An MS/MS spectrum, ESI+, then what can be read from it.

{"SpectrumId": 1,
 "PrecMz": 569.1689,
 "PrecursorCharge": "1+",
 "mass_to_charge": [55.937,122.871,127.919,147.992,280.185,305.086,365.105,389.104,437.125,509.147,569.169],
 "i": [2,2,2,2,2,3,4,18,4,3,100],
 "annotation": ["","","","","","C12H17O9+","C12H22NaO11+","C14H22NaO11+","","C18H30NaO15+ (loss of C2H4O2)","C20H34NaO17+ precursor"]}
Annotation: Composition C20H34NaO17+; not identified further. (p = 0.93). Retention 0.3 min.
Chance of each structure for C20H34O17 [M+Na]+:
- arabinotetraose, OCC1OC(OCC2OC(OCC3OC(OCC4OC(O)C(O)C4O)C(O)C3O)C(O)C2O)C(O)C1O (0.12)
- beta-Araf-(1->2)-Araf-(1->5)-Araf-(1->5)-Araf, OCC1OC(OC2C(OCC3OC(OCC4OC(O)C(O)C4O)C(O)C3O)OC(CO)C2O)C(O)C1O (0.03)
- not listed (0.85)

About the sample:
Source given for the study: C57BL/6N
MS platform: Q Exactive
Study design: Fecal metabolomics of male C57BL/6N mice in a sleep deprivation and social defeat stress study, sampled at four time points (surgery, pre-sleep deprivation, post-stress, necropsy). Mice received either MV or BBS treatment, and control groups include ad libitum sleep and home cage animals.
Latitude and longitude as deposited: 42.06 N, 87.67 W
Material: rodent bedding
Time: surgery
Method: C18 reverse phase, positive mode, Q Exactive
Extract: methanol-water (1:1)
Dataset: ONR Primary - Stool
